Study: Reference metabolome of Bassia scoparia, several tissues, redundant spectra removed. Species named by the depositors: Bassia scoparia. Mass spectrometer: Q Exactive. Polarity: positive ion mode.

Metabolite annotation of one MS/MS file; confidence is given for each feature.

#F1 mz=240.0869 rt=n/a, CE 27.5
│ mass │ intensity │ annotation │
│ 70.0660 │ 2 │  │
│ 82.0420 │ 11 │  │
│ 110.0367 │ 8 │  │
│ 122.0242 │ 3 │  │
│ 138.0317 │ 3 │  │
│ 150.0187 │ 23 │ C7H4NO3+ loss of C4H10O2 │
│ 165.0423 │ 11 │ C8H7NO3+• │
│ 178.0137 │ 15 │  │
│ 193.0371 │ 100 │ C9H7NO4+• │
│ 225.0632 │ 53 │ C10H11NO5+• │
Interpretation: Formula only (level 4): C11H13NO5, [M+H]+.

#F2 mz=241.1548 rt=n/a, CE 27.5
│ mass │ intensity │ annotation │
│ 58.0660 │ 15 │ C3H8N+ │
│ 70.0660 │ 4 │ C4H8N+ │
│ 72.0816 │ 2 │ C4H10N+ │
│ 84.0815 │ 9 │ C5H10N+ │
│ 98.9759 │ 2 │  │
│ 110.0717 │ 2 │  │
│ 128.1073 │ 3 │ C7H14NO+ │
│ 137.0596 │ 2 │ C8H9O2+ │
│ 196.0969 │ 5 │ C10H14NO3+ loss of C2H7N │
│ 241.1547 │ 100 │ C12H21N2O3+ (precursor) │
Interpretation: Composition C12H21N2O3+; not identified further. Likely class: Carboxylic acids and derivatives. Confidence 1.00.
Possible structures (probability): N,N-dimethyl-prolyl-proline, C[N+]1(C)CCCC1C(=O)N1CCCC1C(=O)O as [M]+ (30%) | CN(C)CCC=CC(=O)N1CCCC1C(=O)O as [M+H]+ (in silico) (3%) | not listed (67%)

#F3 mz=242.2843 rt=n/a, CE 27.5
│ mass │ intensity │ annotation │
│ 56.9655 │ 1 │  │
│ 57.0707 │ 2 │ C4H9+ (piece *CCCC) │
│ 100.1126 │ 11 │ C6H14N+ │
│ 128.1436 │ 1 │ C8H18N+ │
│ 130.1593 │ 4 │ C8H20N+ │
│ 142.1591 │ 29 │ C9H20N+ │
│ 184.2062 │ 4 │ C12H26N+ loss of C4H10 │
│ 186.2218 │ 9 │ C12H28N+ loss of C4H8 │
│ 210.0361 │ 1 │  │
│ 242.2843 │ 100 │ C16H36N+ (precursor) │
Interpretation: Tetrabutylammonium, CCCC[N+](CCCC)(CCCC)CCCC; C16H36N, [M]+. No standard was run. Confidence 0.94.
Possible structures for C16H36N [M]+ (probability): Tetrabutylammonium, CCCC[N+](CCCC)(CCCC)CCCC (94%) | not listed (6%)

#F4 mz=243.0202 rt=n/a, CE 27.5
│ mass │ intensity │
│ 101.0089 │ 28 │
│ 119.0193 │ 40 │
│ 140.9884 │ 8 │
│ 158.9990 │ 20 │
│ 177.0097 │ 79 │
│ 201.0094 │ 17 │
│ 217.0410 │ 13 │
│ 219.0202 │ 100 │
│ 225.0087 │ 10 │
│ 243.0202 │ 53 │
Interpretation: No confident match or formula.

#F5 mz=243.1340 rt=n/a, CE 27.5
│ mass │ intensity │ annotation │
│ 56.0504 │ 3 │ C3H6N+ │
│ 69.0706 │ 1 │ C5H9+ │
│ 84.0450 │ 89 │ C4H6NO+ │
│ 86.0971 │ 100 │ C5H12N+ │
│ 129.0660 │ 4 │ C5H9N2O2+ │
│ 132.1021 │ 47 │ C6H14NO2+ │
│ 141.0660 │ 3 │  │
│ 197.1286 │ 45 │ C10H17N2O2+ loss of CH2O2 │
│ 225.1239 │ 3 │ C11H17N2O3+ loss of H2O │
│ 243.1342 │ 13 │ C11H19N2O4+ (precursor) │
Interpretation: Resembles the [M+H]+ spectrum of Pyroglutamylvaline (CC(C)C(NC(=O)C1CCC(=O)N1)C(=O)O, m/z 229.1183); the precursor differs by +CH2. 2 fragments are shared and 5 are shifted. Ion C11H19N2O4+, neutral C11H18N2O4. Probably one more CH2 (methylated form or homolog); the site is not known. The link is tentative.

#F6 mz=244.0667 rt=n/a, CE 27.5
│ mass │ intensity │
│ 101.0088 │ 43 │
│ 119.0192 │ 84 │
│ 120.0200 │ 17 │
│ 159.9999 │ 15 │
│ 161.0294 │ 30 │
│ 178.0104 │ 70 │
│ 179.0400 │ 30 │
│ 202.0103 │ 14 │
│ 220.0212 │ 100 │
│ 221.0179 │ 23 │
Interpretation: Unknown.

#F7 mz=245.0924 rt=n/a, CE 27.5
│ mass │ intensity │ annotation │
│ 72.0816 │ 19 │  │
│ 86.0971 │ 13 │  │
│ 130.0653 │ 10 │ C9H8N+ │
│ 132.0809 │ 48 │ C9H10N+ │
│ 159.0918 │ 100 │ C10H11N2+ loss of C3H2O3 │
│ 184.0759 │ 17 │ C12H10NO+ loss of CH3NO2 │
│ 185.0711 │ 48 │ C11H9N2O+ loss of C2H4O2 │
│ 201.1024 │ 14 │ C12H13N2O+ loss of CO2 │
│ 227.0815 │ 48 │ C13H11N2O2+ loss of H2O │
│ 245.0923 │ 34 │ C13H13N2O3+ (precursor) │
Interpretation: Composition C13H13N2O3+; not identified further. Confidence 1.00.
Possible structures for C13H12N2O3 [M+H]+ (probability): O=C(O)CC(=O)NC=Cc1c[nH]c2ccccc12 (in silico) (10%) | 4-(1H-indol-3-yl)-2-oxopyrrolidine-3-carboxylic acid, O=C(O)C1C(=O)NCC1c1c[nH]c2ccccc12 (8%) | not listed (82%)

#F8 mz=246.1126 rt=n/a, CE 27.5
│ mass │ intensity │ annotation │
│ 56.9657 │ 3 │  │
│ 69.9190 │ 2 │  │
│ 89.0392 │ 8 │ C7H5+ │
│ 117.0339 │ 26 │ C8H5O+ │
│ 133.0286 │ 3 │  │
│ 134.0368 │ 3 │  │
│ 145.0285 │ 60 │ C9H5O2+ │
│ 149.0598 │ 10 │ C9H9O2+ loss of C5H7NO │
│ 177.0548 │ 100 │ C10H9O3+ loss of C4H7N │
│ 246.1128 │ 5 │ C14H16NO3+ (precursor) │
Interpretation: Composition C14H16NO3+; not identified further. Confidence 1.00.

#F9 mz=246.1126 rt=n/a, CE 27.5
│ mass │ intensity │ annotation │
│ 68.0502 │ 4 │  │
│ 89.0393 │ 8 │ C7H5+ │
│ 96.0449 │ 8 │ C5H6NO+ │
│ 117.0339 │ 28 │ C8H5O+ │
│ 134.0363 │ 2 │  │
│ 145.0285 │ 63 │ C9H5O2+ │
│ 149.0599 │ 9 │ C9H9O2+ loss of C5H7NO │
│ 163.0392 │ 2 │  │
│ 177.0548 │ 100 │ C10H9O3+ loss of C4H7N │
│ 246.1129 │ 31 │ C14H16NO3+ (precursor) │
Interpretation: Composition C14H16NO3+; not identified further. Confidence 1.00.

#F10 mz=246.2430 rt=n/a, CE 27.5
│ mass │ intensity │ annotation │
│ 57.0708 │ 7 │ C4H9+ │
│ 70.0660 │ 10 │  │
│ 71.0863 │ 2 │ C5H11+ │
│ 85.1019 │ 1 │ C6H13+ │
│ 88.0764 │ 16 │  │
│ 102.0919 │ 5 │  │
│ 106.0868 │ 8 │  │
│ 202.2173 │ 1 │ C12H28NO+ loss of C2H4O │
│ 228.2326 │ 6 │ C14H30NO+ loss of H2O │
│ 246.2430 │ 100 │ C14H32NO2+ (precursor) │
Interpretation: Composition C14H32NO2+; not identified further. Confidence 1.00.

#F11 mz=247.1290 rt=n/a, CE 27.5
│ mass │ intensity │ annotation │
│ 86.0971 │ 100 │ C5H12N+ │
│ 88.0399 │ 50 │ C3H6NO2+ │
│ 110.0242 │ 13 │ C5H4NO2+ │
│ 132.1021 │ 52 │ C6H14NO2+ │
│ 141.1023 │ 22 │ C7H13N2O+ │
│ 166.0864 │ 18 │ C9H12NO2+ loss of CH7NO3 │
│ 187.1079 │ 14 │ C8H15N2O3+ loss of C2H4O2 │
│ 201.1234 │ 48 │ C9H17N2O3+ loss of CH2O2 │
│ 212.0919 │ 20 │ C10H14NO4+ loss of H2O + NH3 │
│ 247.1295 │ 18 │ C10H19N2O5+ (precursor) │
Interpretation: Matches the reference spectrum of aspartylleucine. Formula C10H18N2O5, ion [M+H]+, structure CC(C)CC(NC(=O)C(N)CC(=O)O)C(=O)O. A positional isomer or stereoisomer could give the same spectrum.

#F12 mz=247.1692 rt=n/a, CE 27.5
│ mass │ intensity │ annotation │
│ 81.0706 │ 5 │ C6H9+ │
│ 93.0706 │ 5 │ C7H9+ │
│ 105.0704 │ 8 │ C8H9+ │
│ 119.0859 │ 11 │ C9H11+ │
│ 131.0856 │ 29 │ C10H11+ │
│ 145.1012 │ 29 │ C11H13+ │
│ 158.1090 │ 6 │  │
│ 159.1169 │ 25 │ C12H15+ loss of C4H8O2 │
│ 187.1482 │ 100 │ C14H19+ loss of C2H4O2 │
│ 247.1692 │ 18 │ C16H23O2+ (precursor) │
Interpretation: Composition C16H23O2+; not identified further. Confidence 1.00.

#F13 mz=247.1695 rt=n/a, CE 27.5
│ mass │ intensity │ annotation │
│ 105.0704 │ 9 │ C8H9+ │
│ 107.0859 │ 8 │ C8H11+ │
│ 119.0859 │ 9 │ C9H11+ │
│ 131.0857 │ 12 │ C10H11+ │
│ 133.1014 │ 17 │ C10H13+ │
│ 145.1013 │ 23 │ C11H13+ │
│ 159.1173 │ 11 │ C12H15+ loss of C4H8O2 │
│ 187.1482 │ 10 │ C14H19+ loss of C2H4O2 │
│ 201.1640 │ 100 │ C15H21+ loss of CH2O2 │
│ 247.1697 │ 32 │ C16H23O2+ (precursor) │
Interpretation: Composition C16H23O2+; not identified further. Confidence 1.00.
Possible structures for C16H22O2 [M+H]+ (probability): C=C1CCCC2(C)CC3OC(=O)C4(CC4)C3CC12 (18%) | CC1=C2C3OC(=O)C(C)(C)C3CCC2(C)C=CC1 (3%) | not listed (79%)

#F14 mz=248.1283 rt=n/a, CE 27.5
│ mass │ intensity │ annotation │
│ 55.0552 │ 5 │ C4H7+ │
│ 72.0816 │ 11 │ C4H10N+ │
│ 89.0391 │ 4 │ C7H5+ │
│ 98.0605 │ 11 │ C5H8NO+ │
│ 117.0338 │ 20 │ C8H5O+ │
│ 145.0284 │ 63 │ C9H5O2+ │
│ 149.0596 │ 7 │ C9H9O2+ loss of C5H9NO │
│ 177.0547 │ 95 │ C10H9O3+ loss of C4H9N │
│ 178.0497 │ 13 │  │
│ 248.1281 │ 100 │ C14H18NO3+ (precursor) │
Interpretation: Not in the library, but it fragments like Feruloylputrescine (COc1cc(C=CC(=O)NCCCCN)ccc1O) offset by -17.0265 = -H3N. (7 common, 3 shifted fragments) That gives C14H18NO3+. Suggests ammonia lost, in the source or from an ammonium adduct. The formula is firmer than the structure.

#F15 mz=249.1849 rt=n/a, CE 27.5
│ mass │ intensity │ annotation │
│ 55.0552 │ 10 │ C4H7+ │
│ 95.0861 │ 14 │ C7H11+ │
│ 105.0703 │ 10 │ C8H9+ │
│ 107.0859 │ 12 │ C8H11+ │
│ 109.1017 │ 10 │ C8H13+ │
│ 119.0859 │ 21 │ C9H11+ │
│ 133.1013 │ 21 │ C10H13+ │
│ 147.1169 │ 18 │ C11H15+ │
│ 203.1798 │ 100 │ C15H23+ loss of CH2O2 │
│ 249.1855 │ 19 │ C16H25O2+ (precursor) │
Interpretation: C16H25O2+; most likely C16H24O2 as [M+H]+. No structure assigned. Confidence 0.91.

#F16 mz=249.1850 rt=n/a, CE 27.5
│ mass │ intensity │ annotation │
│ 95.0861 │ 13 │ C7H11+ │
│ 105.0703 │ 12 │ C8H9+ │
│ 107.0860 │ 14 │ C8H11+ │
│ 109.1015 │ 12 │ C8H13+ │
│ 119.0859 │ 23 │ C9H11+ │
│ 133.1014 │ 23 │ C10H13+ │
│ 147.1169 │ 18 │ C11H15+ │
│ 161.1328 │ 11 │ C12H17+ loss of C4H8O2 │
│ 203.1797 │ 100 │ C15H23+ loss of CH2O2 │
│ 249.1851 │ 20 │ C16H25O2+ (precursor) │
Interpretation: C16H25O2+; most likely C16H24O2 as [M+H]+. No structure assigned. Confidence 0.91.

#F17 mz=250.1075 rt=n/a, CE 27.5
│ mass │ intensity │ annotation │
│ 70.0659 │ 14 │ C4H8N+ │
│ 91.0548 │ 7 │ C7H7+ │
│ 117.0340 │ 2 │  │
│ 119.0495 │ 24 │ C8H7O+ │
│ 135.0441 │ 5 │ C8H7O2+ │
│ 145.0287 │ 4 │ C9H5O2+ │
│ 147.0441 │ 100 │ C9H7O2+ │
│ 163.0391 │ 28 │ C9H7O3+ loss of C4H9NO │
│ 178.0500 │ 3 │  │
│ 250.1080 │ 7 │ C13H16NO4+ (precursor) │
Interpretation: C13H16NO4+; most likely C13H15NO4 as [M+H]+. No structure assigned. Confidence 0.83.
Possible structures for C13H15NO4 [M+H]+ (probability): 4-[[(E)-3-(4-hydroxyphenyl)prop-2-enoyl]amino]butanoic acid, O=C(O)CCCNC(=O)C=Cc1ccc(O)cc1 (in silico) (14%) | not listed (86%)

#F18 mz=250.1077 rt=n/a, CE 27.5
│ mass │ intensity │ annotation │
│ 55.0551 │ 10 │ C4H7+ │
│ 70.0660 │ 2 │  │
│ 72.0816 │ 2 │  │
│ 73.0656 │ 3 │  │
│ 108.0449 │ 7 │ C6H6NO+ │
│ 163.0389 │ 2 │  │
│ 178.0500 │ 75 │ C9H8NO3+ loss of C4H8O │
│ 190.0500 │ 5 │ C10H8NO3+ loss of C3H8O │
│ 232.0975 │ 3 │  │
│ 250.1076 │ 100 │ C13H16NO4+ (precursor) │
Interpretation: Composition C13H16NO4+; not identified further. Confidence 0.98.

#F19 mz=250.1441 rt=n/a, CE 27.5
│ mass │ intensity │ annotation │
│ 69.0707 │ 26 │ C5H9+ │
│ 79.0550 │ 6 │ C6H7+ │
│ 91.0548 │ 20 │ C7H7+ │
│ 97.0654 │ 23 │ C6H9O+ │
│ 119.0495 │ 14 │ C8H7O+ │
│ 137.0598 │ 100 │ C8H9O2+ │
│ 163.0390 │ 3 │  │
│ 178.0500 │ 5 │ C9H8NO3+ loss of C5H12 │
│ 233.1174 │ 73 │ C14H17O3+ loss of NH3 │
│ 250.1452 │ 3 │ C14H20NO3+ (precursor) │
Interpretation: Composition C14H20NO3+; not identified further. Confidence 0.99.

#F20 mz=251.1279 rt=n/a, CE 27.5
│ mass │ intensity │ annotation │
│ 81.0706 │ 66 │ C6H9+ │
│ 93.0705 │ 62 │ C7H9+ │
│ 98.9847 │ 99 │  │
│ 105.0704 │ 58 │ C8H9+ │
│ 137.0599 │ 67 │ C8H9O2+ │
│ 145.1013 │ 96 │ C11H13+ │
│ 163.1119 │ 97 │ C11H15O+ loss of C3H4O3 │
│ 187.1119 │ 91 │ C13H15O+ loss of CH2O2 + H2O │
│ 215.1068 │ 100 │ C14H15O2+ loss of 2 H2O │
│ 233.1174 │ 55 │ C14H17O3+ loss of H2O │
Interpretation: Composition C14H19O4+; not identified further. Confidence 1.00.

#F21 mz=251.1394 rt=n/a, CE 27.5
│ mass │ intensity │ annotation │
│ 72.0816 │ 28 │ C4H10N+ (piece *CCCCN) │
│ 89.1080 │ 19 │ C4H13N2+ (piece *NCCCCN) │
│ 98.9847 │ 5 │  │
│ 117.0339 │ 6 │ C8H5O+ │
│ 121.0287 │ 4 │  │
│ 135.0443 │ 15 │ C8H7O2+ (piece *C=Cc1ccc(O)c(O)c1) │
│ 145.0286 │ 14 │  │
│ 163.0392 │ 100 │ C9H7O3+ caffeoyl acylium │
│ 234.1124 │ 14 │ C13H16NO3+ loss of NH3 │
│ 251.1385 │ 26 │ C13H19N2O3+ (precursor) │
Interpretation: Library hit: Caffeoyl putrescin; C13H18N2O3; [M+H]+; c1cc(O)c(O)cc1C=CC(=O)NCCCCN.

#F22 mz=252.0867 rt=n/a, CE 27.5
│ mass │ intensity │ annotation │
│ 74.0244 │ 24 │ C2H4NO2+ │
│ 88.0399 │ 46 │ C3H6NO2+ │
│ 90.0920 │ 25 │  │
│ 91.0548 │ 100 │ C7H7+ │
│ 116.0346 │ 16 │ C4H6NO3+ │
│ 134.0449 │ 67 │ C4H8NO4+ │
│ 135.0442 │ 17 │  │
│ 136.0619 │ 19 │  │
│ 145.0285 │ 14 │  │
│ 163.0391 │ 97 │  │
Interpretation: C12H13NO5, [M+H]+: Phenylacetylaspartic acid or an isomer (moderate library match). O=C(O)CC(NC(=O)Cc1ccccc1)C(=O)O

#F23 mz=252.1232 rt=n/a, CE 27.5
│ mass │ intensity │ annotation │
│ 72.0816 │ 11 │ C4H10N+ │
│ 73.0656 │ 4 │  │
│ 89.0391 │ 5 │ C7H5+ │
│ 90.0920 │ 28 │ C4H12NO+ │
│ 107.0496 │ 4 │ C7H7O+ │
│ 117.0339 │ 8 │ C8H5O+ │
│ 135.0442 │ 16 │ C8H7O2+ │
│ 136.0619 │ 7 │  │
│ 145.0285 │ 15 │  │
│ 163.0391 │ 100 │ C9H7O3+ loss of C4H11NO │
Interpretation: C13H18NO4+; most likely C13H17NO4 as [M+H]+. No structure assigned. Confidence 0.95.
Possible structures for C13H17NO4 [M+H]+ (probability): CC(C)(N)COC(=O)C=Cc1ccc(O)c(O)c1 (in silico) (10%) | CC(C)(CO)NC(=O)C=Cc1ccc(O)c(O)c1 (in silico) (6%) | not listed (84%)

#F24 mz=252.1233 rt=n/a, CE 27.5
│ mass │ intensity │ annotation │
│ 72.0816 │ 9 │ C4H10N+ │
│ 73.0656 │ 5 │ C4H9O+ │
│ 84.0815 │ 3 │  │
│ 89.0393 │ 5 │ C7H5+ │
│ 90.0920 │ 34 │ C4H12NO+ │
│ 117.0339 │ 10 │ C8H5O+ │
│ 135.0442 │ 17 │ C8H7O2+ │
│ 145.0286 │ 16 │  │
│ 163.0391 │ 100 │ C9H7O3+ loss of C4H11NO │
│ 252.1244 │ 4 │ C13H18NO4+ (precursor) │
Interpretation: C13H18NO4+; most likely C13H17NO4 as [M+H]+. No structure assigned. Confidence 0.96.
Possible structures for C13H17NO4 [M+H]+ (probability): CC(C)(N)COC(=O)C=Cc1ccc(O)c(O)c1 (in silico) (10%) | CC(C)(CO)NC(=O)C=Cc1ccc(O)c(O)c1 (in silico) (6%) | not listed (84%)

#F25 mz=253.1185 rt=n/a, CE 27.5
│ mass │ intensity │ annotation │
│ 60.0453 │ 62 │ C2H6NO+ │
│ 84.0814 │ 3 │ C5H10N+ │
│ 98.9847 │ 11 │  │
│ 103.0545 │ 3 │  │
│ 120.0811 │ 100 │ C8H10N+ phenylalanine immonium │
│ 131.0495 │ 3 │ C9H7O+ │
│ 166.0865 │ 69 │ C9H12NO2+ (piece *NC(Cc1ccccc1)C(=O)O) │
│ 207.1129 │ 19 │ C11H15N2O2+ loss of CH2O2 │
│ 235.1068 │ 4 │  │
│ 253.1184 │ 18 │ C12H17N2O4+ (precursor) │
Interpretation: C12H16N2O4, seen as [M+H]+. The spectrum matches Ser-phe, NC(CO)C(=O)NC(Cc1ccccc1)C(=O)O (MSI level 2). Stereochemistry is not determined.

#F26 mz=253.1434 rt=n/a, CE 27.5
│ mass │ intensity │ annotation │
│ 71.0499 │ 25 │ C4H7O+ │
│ 83.0498 │ 11 │ C5H7O+ │
│ 91.0548 │ 9 │ C7H7+ │
│ 98.9847 │ 39 │  │
│ 101.0601 │ 7 │ C5H9O2+ │
│ 105.0703 │ 8 │ C8H9+ │
│ 107.0859 │ 87 │ C8H11+ │
│ 119.0707 │ 7 │ C5H11O3+ │
│ 119.0858 │ 42 │ C9H11+ │
│ 135.0806 │ 100 │ C9H11O+ │
Interpretation: C14H21O4+; most likely C14H20O4 as [M+H]+. No structure assigned. Confidence 0.92.
Possible structures for C14H20O4 [M+H]+ (probability): Cc1ccc(C2OCC(CO)(CO)CO2)cc1C (40%) | not listed (60%)

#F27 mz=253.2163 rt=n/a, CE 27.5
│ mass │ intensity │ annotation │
│ 55.0551 │ 75 │ C4H7+ │
│ 67.0551 │ 63 │ C5H7+ │
│ 69.0707 │ 100 │ C5H9+ │
│ 81.0706 │ 95 │ C6H9+ │
│ 83.0862 │ 78 │ C6H11+ │
│ 95.0861 │ 93 │ C7H11+ │
│ 97.1017 │ 61 │ C7H13+ │
│ 98.9847 │ 92 │  │
│ 217.1951 │ 52 │ C16H25+ loss of 2 H2O │
│ 253.2163 │ 49 │ C16H29O2+ (precursor) │
Interpretation: Composition C16H29O2+; not identified further. Confidence 1.00.

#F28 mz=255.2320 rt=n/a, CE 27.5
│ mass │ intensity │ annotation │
│ 55.0551 │ 57 │ C4H7+ │
│ 57.0707 │ 71 │ C4H9+ │
│ 69.0707 │ 100 │ C5H9+ │
│ 71.0864 │ 46 │ C5H11+ │
│ 81.0706 │ 68 │ C6H9+ │
│ 83.0862 │ 78 │ C6H11+ │
│ 95.0860 │ 44 │ C7H11+ │
│ 97.1018 │ 50 │ C7H13+ │
│ 135.1170 │ 48 │ C10H15+ │
│ 219.2107 │ 62 │ C16H27+ loss of 2 H2O │
Interpretation: Composition C16H31O2+; not identified further. Likely class: Fatty Acyls. Confidence 1.00.

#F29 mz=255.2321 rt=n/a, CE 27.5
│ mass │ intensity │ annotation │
│ 55.0551 │ 62 │ C4H7+ │
│ 57.0708 │ 73 │ C4H9+ │
│ 69.0707 │ 100 │ C5H9+ │
│ 71.0863 │ 45 │ C5H11+ │
│ 81.0706 │ 59 │ C6H9+ │
│ 83.0863 │ 69 │ C6H11+ │
│ 93.0704 │ 42 │ C7H9+ │
│ 97.1019 │ 40 │ C7H13+ │
│ 107.0861 │ 34 │ C8H11+ │
│ 219.2108 │ 47 │ C16H27+ loss of 2 H2O │
Interpretation: Composition C16H31O2+; not identified further. Confidence 1.00.

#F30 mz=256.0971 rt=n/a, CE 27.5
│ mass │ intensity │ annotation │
│ 84.0815 │ 4 │  │
│ 91.0549 │ 4 │ C7H7+ │
│ 112.1125 │ 6 │  │
│ 119.0495 │ 5 │ C8H7O+ │
│ 134.0603 │ 4 │ C8H8NO+ │
│ 135.0443 │ 5 │ C8H7O2+ │
│ 147.0442 │ 12 │ C9H7O2+ │
│ 162.0551 │ 8 │ C9H8NO2+ loss of C6H6O │
│ 163.0392 │ 5 │ C9H7O3+ loss of C6H7N │
│ 256.0969 │ 100 │ C15H14NO3+ (precursor) │
Interpretation: Ion formula probably C15H14NO3+. Confidence 0.81.
Possible structures for C15H13NO3 [M+H]+ (probability): 3-(3,4-dihydroxyphenyl)-N-phenylprop-2-enamide, O=C(C=Cc1ccc(O)c(O)c1)Nc1ccccc1 (7%) | N-(2-hydroxyphenyl)-3-(4-hydroxyphenyl)prop-2-enamide, O=C(C=Cc1ccc(O)cc1)Nc1ccccc1O (4%) | N,3-bis(4-hydroxyphenyl)prop-2-enamide, O=C(C=Cc1ccc(O)cc1)Nc1ccc(O)cc1 (3%) | not listed (86%)

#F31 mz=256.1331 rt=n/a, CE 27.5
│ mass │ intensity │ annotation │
│ 91.0549 │ 100 │ C7H7+ │
│ 123.0444 │ 11 │ C7H7O2+ │
│ 129.0701 │ 10 │ C10H9+ │
│ 143.0493 │ 8 │ C10H7O+ │
│ 161.0599 │ 14 │ C10H9O2+ loss of C6H9N │
│ 164.0708 │ 4 │ C9H10NO2+ loss of C7H8 │
│ 193.1016 │ 4 │ C15H13+ loss of CH5NO2 │
│ 221.0962 │ 5 │ C16H13O+ loss of H2O + NH3 │
│ 239.1068 │ 36 │ C16H15O2+ loss of NH3 │
│ 256.1335 │ 66 │ C16H18NO2+ (precursor) │
Interpretation: Composition C16H18NO2+; not identified further. Confidence 1.00.

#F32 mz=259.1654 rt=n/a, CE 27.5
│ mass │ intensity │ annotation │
│ 71.0863 │ 20 │ C5H11+ │
│ 84.0451 │ 100 │ C4H6NO+ │
│ 88.1127 │ 83 │ C5H14N+ │
│ 130.0501 │ 81 │ C5H8NO3+ │
│ 154.1227 │ 70 │ C9H16NO+ │
│ 171.1493 │ 36 │ C9H19N2O+ loss of C3H4O3 │
│ 199.1442 │ 27 │ C10H19N2O2+ loss of C2H4O2 │
│ 200.1283 │ 23 │ C10H18NO3+ loss of C2H5NO │
│ 213.1597 │ 33 │ C11H21N2O2+ loss of CH2O2 │
│ 259.1656 │ 31 │ C12H23N2O4+ (precursor) │
Interpretation: C12H23N2O4+; most likely C12H22N2O4 as [M+H]+. No structure assigned. Confidence 0.99.
Possible structures for C12H22N2O4 [M+H]+ (probability): CCCCCNC(=O)CCC(NC(C)=O)C(=O)O (in silico) (9%) | CC(=O)NC(CCC(=O)NCCC(C)C)C(=O)O (in silico) (4%) | not listed (87%)

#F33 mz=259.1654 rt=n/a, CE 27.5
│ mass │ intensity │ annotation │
│ 84.0451 │ 77 │ C4H6NO+ │
│ 88.1127 │ 100 │ C5H14N+ │
│ 98.0605 │ 43 │ C5H8NO+ │
│ 130.0500 │ 73 │ C5H8NO3+ │
│ 154.1227 │ 48 │ C9H16NO+ │
│ 171.1493 │ 37 │ C9H19N2O+ loss of C3H4O3 │
│ 199.1442 │ 29 │ C10H19N2O2+ loss of C2H4O2 │
│ 200.1281 │ 25 │ C10H18NO3+ loss of C2H5NO │
│ 213.1598 │ 29 │ C11H21N2O2+ loss of CH2O2 │
│ 259.1655 │ 29 │ C12H23N2O4+ (precursor) │
Interpretation: C12H23N2O4+; most likely C12H22N2O4 as [M+H]+. No structure assigned. Likely class: Carboxylic acids and derivatives. Confidence 0.99.
Possible structures for C12H22N2O4 [M+H]+ (probability): CCCCCNC(=O)CCC(NC(C)=O)C(=O)O (in silico) (9%) | CC(=O)NC(CCC(=O)NCCC(C)C)C(=O)O (in silico) (4%) | not listed (87%)

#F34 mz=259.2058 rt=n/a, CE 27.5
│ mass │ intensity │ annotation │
│ 69.0707 │ 41 │ C5H9+ │
│ 71.0500 │ 40 │ C4H7O+ │
│ 81.0706 │ 31 │ C6H9+ │
│ 119.0859 │ 67 │ C9H11+ │
│ 133.1015 │ 37 │ C10H13+ │
│ 145.1012 │ 38 │ C11H13+ │
│ 159.1170 │ 34 │ C12H15+ │
│ 161.1323 │ 44 │ C12H17+ loss of C6H10O │
│ 175.1483 │ 100 │ C13H19+ loss of C5H8O │
│ 259.2059 │ 94 │ C18H27O+ (precursor) │
Interpretation: Composition C18H27O+; not identified further. Confidence 1.00.

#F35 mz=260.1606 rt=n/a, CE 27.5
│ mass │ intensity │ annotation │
│ 83.0611 │ 35 │ C4H7N2+ │
│ 84.0451 │ 50 │ C4H6NO+ │
│ 84.0815 │ 38 │ C5H10N+ │
│ 86.0971 │ 100 │ C5H12N+ │
│ 129.1025 │ 9 │ C6H13N2O+ │
│ 132.1021 │ 20 │ C6H14NO2+ │
│ 157.1336 │ 17 │ C8H17N2O+ │
│ 197.1286 │ 21 │ C10H17N2O2+ loss of CH5NO2 │
│ 242.1500 │ 50 │ C11H20N3O3+ loss of H2O │
│ 243.1341 │ 27 │ C11H19N2O4+ loss of NH3 │
Interpretation: C11H22N3O4+; most likely C11H21N3O4 as [M+H]+. No structure assigned. Likely class: Carboxylic acids and derivatives. Confidence 0.97.
Possible structures for C11H21N3O4 [M+H]+ (probability): Gln-Ile, CCC(C)C(NC(=O)C(N)CCC(N)=O)C(=O)O (13%) | Gln-Leu, CC(C)CC(NC(=O)C(N)CCC(N)=O)C(=O)O (4%) | not listed (83%)

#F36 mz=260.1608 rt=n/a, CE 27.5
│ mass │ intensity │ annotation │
│ 72.0816 │ 9 │ C4H10N+ │
│ 83.0611 │ 10 │  │
│ 84.0451 │ 23 │ C4H6NO+ │
│ 84.0815 │ 100 │ C5H10N+ │
│ 86.0971 │ 46 │ C5H12N+ │
│ 129.1025 │ 16 │ C6H13N2O+ │
│ 130.0500 │ 15 │ C5H8NO3+ │
│ 147.0765 │ 20 │  │
│ 147.1128 │ 10 │ C6H15N2O2+ │
│ 242.1499 │ 13 │ C11H20N3O3+ loss of H2O │
Interpretation: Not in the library, but it fragments like Lysylvaline (CC(C)C(NC(=O)C(N)CCCCN)C(=O)O) offset by +13.9793 = +O -H2. 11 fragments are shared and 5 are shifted. That gives C11H21N3O4 ([M+H]+). The formula is firmer than the structure.

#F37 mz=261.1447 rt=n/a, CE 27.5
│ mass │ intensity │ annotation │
│ 56.0503 │ 6 │ C3H6N+ │
│ 84.0451 │ 98 │ C4H6NO+ │
│ 84.0814 │ 24 │ C5H10N+ │
│ 86.0971 │ 100 │ C5H12N+ │
│ 102.0554 │ 16 │ C4H8NO2+ │
│ 132.1020 │ 52 │ C6H14NO2+ │
│ 141.0661 │ 4 │  │
│ 197.1286 │ 59 │ C10H17N2O2+ loss of CH2O2 + H2O │
│ 225.1230 │ 7 │ C11H17N2O3+ loss of 2 H2O │
│ 243.1341 │ 73 │ C11H19N2O4+ loss of H2O │
Interpretation: C11H21N2O5+; most likely C11H20N2O5 as [M+H]+. No structure assigned. Confidence 0.97.
Possible structures for C11H20N2O5 [M+H]+ (probability): glutamylisoleucine, CCC(C)C(NC(=O)C(N)CCC(=O)O)C(=O)O (43%) | Glu-Leu, CC(C)CC(NC(=O)C(N)CCC(=O)O)C(=O)O (3%) | gamma-Glu-Ile, CCC(C)C(NC(=O)CCC(N)C(=O)O)C(=O)O (3%) | not listed (51%)

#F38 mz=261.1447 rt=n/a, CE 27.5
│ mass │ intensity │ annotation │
│ 56.0503 │ 6 │ C3H6N+ │
│ 84.0450 │ 100 │ C4H6NO+ │
│ 84.0815 │ 5 │ C5H10N+ │
│ 86.0971 │ 87 │ C5H12N+ │
│ 102.0555 │ 15 │ C4H8NO2+ │
│ 129.0659 │ 7 │ C5H9N2O2+ │
│ 132.1020 │ 48 │ C6H14NO2+ │
│ 197.1286 │ 57 │ C10H17N2O2+ loss of CH2O2 + H2O │
│ 225.1232 │ 6 │ C11H17N2O3+ loss of 2 H2O │
│ 243.1340 │ 70 │ C11H19N2O4+ loss of H2O │
Interpretation: C11H21N2O5+; most likely C11H20N2O5 as [M+H]+. No structure assigned. Likely class: Carboxylic acids and derivatives. Confidence 0.98.
Possible structures for C11H20N2O5 [M+H]+ (probability): glutamylisoleucine, CCC(C)C(NC(=O)C(N)CCC(=O)O)C(=O)O (43%) | Glu-Leu, CC(C)CC(NC(=O)C(N)CCC(=O)O)C(=O)O (3%) | gamma-Glu-Ile, CCC(C)C(NC(=O)CCC(N)C(=O)O)C(=O)O (3%) | not listed (51%)
